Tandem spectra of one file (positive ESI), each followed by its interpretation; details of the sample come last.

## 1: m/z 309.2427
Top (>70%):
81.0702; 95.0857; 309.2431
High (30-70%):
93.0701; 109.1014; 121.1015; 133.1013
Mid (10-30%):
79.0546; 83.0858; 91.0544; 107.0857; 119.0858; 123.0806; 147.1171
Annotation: Ion formula C19H33O3+; adduct and structure open. RT 9.9 min.

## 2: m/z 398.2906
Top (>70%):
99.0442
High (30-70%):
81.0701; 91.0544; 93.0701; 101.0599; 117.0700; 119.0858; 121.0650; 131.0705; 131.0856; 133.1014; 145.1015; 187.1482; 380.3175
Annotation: Ion C22H40NO5+, likely [M+NH4]+ of C22H36O5; structure open. RT 9.9 min.

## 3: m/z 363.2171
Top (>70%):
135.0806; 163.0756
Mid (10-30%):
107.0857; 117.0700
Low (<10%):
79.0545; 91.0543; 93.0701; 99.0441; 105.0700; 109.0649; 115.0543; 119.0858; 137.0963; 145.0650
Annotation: Ion C21H31O5+, likely [M+H]+ of C21H30O5; structure open. RT 9.9 min.

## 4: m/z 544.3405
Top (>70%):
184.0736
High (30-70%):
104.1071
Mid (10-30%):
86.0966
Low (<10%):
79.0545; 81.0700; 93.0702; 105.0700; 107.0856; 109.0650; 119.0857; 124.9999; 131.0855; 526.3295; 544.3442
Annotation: Fragments are those of a lysophosphatidylcholine. Mass fits LPC 20:4, C28H50NO7P, as [M+H]+. RT 9.9 min.

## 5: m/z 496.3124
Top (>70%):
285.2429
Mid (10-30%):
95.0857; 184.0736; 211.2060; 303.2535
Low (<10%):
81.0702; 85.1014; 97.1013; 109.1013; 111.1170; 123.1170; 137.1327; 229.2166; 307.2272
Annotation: Ion C23H46NO10+, likely [M+NH4]+ of C23H42O10; structure open. Likely class: Fatty Acyls. RT 9.9 min.

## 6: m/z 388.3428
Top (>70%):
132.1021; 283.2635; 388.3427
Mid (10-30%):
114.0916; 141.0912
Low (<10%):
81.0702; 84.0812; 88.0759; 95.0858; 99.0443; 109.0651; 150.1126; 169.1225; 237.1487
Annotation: Ion C22H46NO4+, likely [M+H]+ of C22H45NO4; structure open. Likely class: Fatty Acyls. RT 10.0 min.
Possible structures for C22H45NO4 [M+H]+ (probability): 2-[bis(2-hydroxyethyl)amino]ethyl hexadecanoate, CCCCCCCCCCCCCCCC(=O)OCCN(CCO)CCO, p=43%; other, p=57%

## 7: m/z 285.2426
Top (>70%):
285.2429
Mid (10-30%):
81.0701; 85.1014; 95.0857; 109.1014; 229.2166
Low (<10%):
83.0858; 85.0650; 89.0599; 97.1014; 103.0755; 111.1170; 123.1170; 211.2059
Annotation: Ion formula C17H33O3+; adduct and structure open. RT 10.0 min.

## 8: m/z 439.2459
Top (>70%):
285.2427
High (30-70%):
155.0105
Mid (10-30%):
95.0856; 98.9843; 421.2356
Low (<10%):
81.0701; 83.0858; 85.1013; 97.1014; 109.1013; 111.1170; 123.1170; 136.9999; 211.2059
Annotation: Ion formula C20H40O8P+; adduct and structure open. Likely class: Glycerophospholipids. RT 10.0 min.

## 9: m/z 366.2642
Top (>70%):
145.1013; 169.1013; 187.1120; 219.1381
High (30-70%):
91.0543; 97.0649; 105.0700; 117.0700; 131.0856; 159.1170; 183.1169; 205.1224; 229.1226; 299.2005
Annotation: Ion C21H36NO4+, likely [M+NH4]+ of C21H32O4; structure open. RT 10.0 min.

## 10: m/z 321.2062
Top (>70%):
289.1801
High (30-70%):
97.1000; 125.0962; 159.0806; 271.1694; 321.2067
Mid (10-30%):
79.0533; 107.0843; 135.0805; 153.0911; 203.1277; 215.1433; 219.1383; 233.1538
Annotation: Ion C19H29O4+, likely [M+H]+ of C19H28O4; structure open. RT 10.0 min.

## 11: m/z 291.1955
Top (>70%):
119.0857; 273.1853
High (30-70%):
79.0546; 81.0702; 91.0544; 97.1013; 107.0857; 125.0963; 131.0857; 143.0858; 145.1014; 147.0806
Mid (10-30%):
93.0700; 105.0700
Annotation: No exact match. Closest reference: FA 18:2;O3 ([M+H-2H2O]+ 293.2111), shifted by -2.0157 (-H2). That gives C18H27O3+. The scaffold is a hypothesis. RT 10.0 min.

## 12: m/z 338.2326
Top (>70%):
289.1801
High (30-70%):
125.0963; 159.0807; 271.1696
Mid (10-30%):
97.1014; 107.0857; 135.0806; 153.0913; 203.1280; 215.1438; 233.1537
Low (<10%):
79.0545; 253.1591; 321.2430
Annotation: Ion C19H32NO4+, likely [M+NH4]+ of C19H28O4; structure open. RT 10.0 min.

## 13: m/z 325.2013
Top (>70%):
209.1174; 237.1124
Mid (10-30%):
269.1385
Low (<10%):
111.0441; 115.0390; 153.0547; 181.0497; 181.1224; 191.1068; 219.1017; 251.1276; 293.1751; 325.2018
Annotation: Tentative composition C18H29O5+. RT 10.0 min.

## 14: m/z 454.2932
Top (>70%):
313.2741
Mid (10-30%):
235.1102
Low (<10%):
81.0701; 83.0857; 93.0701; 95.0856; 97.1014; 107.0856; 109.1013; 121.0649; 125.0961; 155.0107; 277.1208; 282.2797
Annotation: Fragments are those of a lysophosphatidylethanolamine. Mass fits LPE 16:0, C21H44NO7P, as [M+H]+. RT 10.0 min.

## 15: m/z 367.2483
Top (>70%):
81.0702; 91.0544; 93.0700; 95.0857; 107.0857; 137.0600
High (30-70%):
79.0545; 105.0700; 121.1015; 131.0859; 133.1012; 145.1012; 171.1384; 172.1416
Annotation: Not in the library, but it fragments like a known compound (CC1C2=CC(=O)OC2(O)CC2C1C(O)CC1C(C)(CO)CCCC21C) offset by +16.0313 = +CH4. Ion C21H35O5+, neutral C21H34O5. Treat the relationship as a lead only. RT 10.0 min.

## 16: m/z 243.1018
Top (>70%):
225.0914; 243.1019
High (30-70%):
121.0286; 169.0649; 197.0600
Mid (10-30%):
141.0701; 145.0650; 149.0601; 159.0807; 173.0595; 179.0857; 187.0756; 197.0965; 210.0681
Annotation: Ion formula C15H15O3+; adduct and structure open. RT 10.1 min.

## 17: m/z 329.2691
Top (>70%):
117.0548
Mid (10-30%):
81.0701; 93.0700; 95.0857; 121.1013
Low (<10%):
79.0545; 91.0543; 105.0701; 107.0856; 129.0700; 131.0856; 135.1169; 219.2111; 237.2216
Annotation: Ion formula C19H37O4+; adduct and structure open. RT 10.1 min.

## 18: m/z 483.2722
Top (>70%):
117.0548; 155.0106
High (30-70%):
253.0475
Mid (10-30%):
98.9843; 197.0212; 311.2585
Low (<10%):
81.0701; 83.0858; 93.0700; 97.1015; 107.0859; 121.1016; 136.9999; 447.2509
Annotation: Lipid LPG 16:1 (C22H43O9P, [M+H]+); chains and positions are not fixed. RT 10.1 min.

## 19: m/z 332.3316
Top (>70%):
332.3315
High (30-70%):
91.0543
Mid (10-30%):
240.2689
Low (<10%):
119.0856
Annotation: Ion formula C23H42N+; adduct and structure open. RT 10.1 min.

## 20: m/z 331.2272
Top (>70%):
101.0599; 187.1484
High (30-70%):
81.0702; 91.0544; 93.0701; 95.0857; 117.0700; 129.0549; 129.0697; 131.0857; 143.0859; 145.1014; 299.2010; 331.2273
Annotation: Ion formula C21H31O3+; adduct and structure open. RT 10.1 min.

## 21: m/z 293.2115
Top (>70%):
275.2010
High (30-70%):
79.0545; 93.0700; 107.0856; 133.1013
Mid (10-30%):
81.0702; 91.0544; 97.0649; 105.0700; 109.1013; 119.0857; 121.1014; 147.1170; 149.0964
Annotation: Ion formula C18H29O3+; adduct and structure open. RT 10.2 min.

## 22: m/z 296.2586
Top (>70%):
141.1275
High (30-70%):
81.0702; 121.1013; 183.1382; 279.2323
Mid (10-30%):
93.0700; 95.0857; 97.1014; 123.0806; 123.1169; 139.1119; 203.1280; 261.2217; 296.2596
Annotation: Ion formula C18H34NO2+; adduct and structure open. RT 10.2 min.

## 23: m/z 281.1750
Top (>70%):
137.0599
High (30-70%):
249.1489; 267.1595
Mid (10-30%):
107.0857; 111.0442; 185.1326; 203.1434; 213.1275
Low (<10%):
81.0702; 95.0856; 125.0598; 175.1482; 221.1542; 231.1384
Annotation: Ion C16H25O4+, likely [M+H]+ of C16H24O4; structure open. RT 10.2 min.

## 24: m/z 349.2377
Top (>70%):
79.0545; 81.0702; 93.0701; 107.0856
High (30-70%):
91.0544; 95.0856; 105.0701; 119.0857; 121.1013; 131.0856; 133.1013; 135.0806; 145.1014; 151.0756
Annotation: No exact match. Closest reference: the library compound, CC1=CC(=O)C(=O)C(C)CC(CO)C(C)CC2C=C(C)C2CC1 ([M+H]+ 319.2268), shifted by +30.0106 (+CH2O). That gives C21H32O4 ([M+H]+). Treat the relationship as a lead only. RT 10.2 min.

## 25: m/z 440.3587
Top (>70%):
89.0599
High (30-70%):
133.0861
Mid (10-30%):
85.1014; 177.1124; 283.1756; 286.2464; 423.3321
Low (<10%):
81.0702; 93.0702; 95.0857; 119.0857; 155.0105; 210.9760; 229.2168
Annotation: Ion C22H50NO7+, likely [M+NH4]+ of C22H46O7; structure open. Likely class: Organooxygen compounds. RT 10.2 min.
Possible structures for C22H46O7 [M+NH4]+ (probability): CCCCCCCCCCOCCOCCOCCOCCOCCOCCO, p=45%; CC(C)CCCCCCCOCCOCCOCCOCCOCCOCCO, p=6%; other, p=49%

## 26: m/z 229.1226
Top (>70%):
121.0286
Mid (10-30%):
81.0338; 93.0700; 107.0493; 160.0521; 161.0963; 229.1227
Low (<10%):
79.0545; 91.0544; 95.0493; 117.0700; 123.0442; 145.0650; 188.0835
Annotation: Ion formula C15H17O2+; adduct and structure open. RT 10.2 min.

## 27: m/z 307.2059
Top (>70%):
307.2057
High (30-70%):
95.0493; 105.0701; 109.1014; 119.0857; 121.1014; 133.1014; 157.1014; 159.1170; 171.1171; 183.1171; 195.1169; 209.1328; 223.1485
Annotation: Ion formula C22H27O+; adduct and structure open. RT 10.2 min.

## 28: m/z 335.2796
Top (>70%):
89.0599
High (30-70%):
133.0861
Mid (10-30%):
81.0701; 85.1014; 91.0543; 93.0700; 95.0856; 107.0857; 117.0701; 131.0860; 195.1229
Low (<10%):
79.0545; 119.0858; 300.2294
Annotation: Ion C18H39O5+, likely [M+H]+ of C18H38O5; structure open. RT 10.3 min.
Possible structures for C18H38O5 [M+H]+ (probability): 2-[2-[2-(2-decoxyethoxy)ethoxy]ethoxy]ethanol, CCCCCCCCCCOCCOCCOCCOCCO, p=17%; other, p=83%

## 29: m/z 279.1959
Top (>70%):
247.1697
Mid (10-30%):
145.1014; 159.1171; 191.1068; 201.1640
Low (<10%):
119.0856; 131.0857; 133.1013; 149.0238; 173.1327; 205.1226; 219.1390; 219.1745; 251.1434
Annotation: Ion formula C17H27O3+; adduct and structure open. RT 10.3 min.

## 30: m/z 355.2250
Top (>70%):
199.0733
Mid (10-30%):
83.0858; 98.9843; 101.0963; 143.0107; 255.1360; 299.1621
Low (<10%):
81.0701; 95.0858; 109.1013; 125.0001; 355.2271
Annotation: Ion C16H36O6P+, likely [M+H]+ of C16H35O6P; structure open. RT 10.3 min.
Possible structures for C16H35O6P [M+H]+ (probability): CCCCOCCOP(=O)(OCCCC)OCCOCCCC (in silico), p=22%; other, p=78%

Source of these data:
Source given for the study: Ocean Environmental Samples
Mass spectrometer: Q Exactive
Method: Q Exactive
Data set: 220420 EcoHABMBARI0421 EnvMetabOrbi
Tags: Ocean
MassIVE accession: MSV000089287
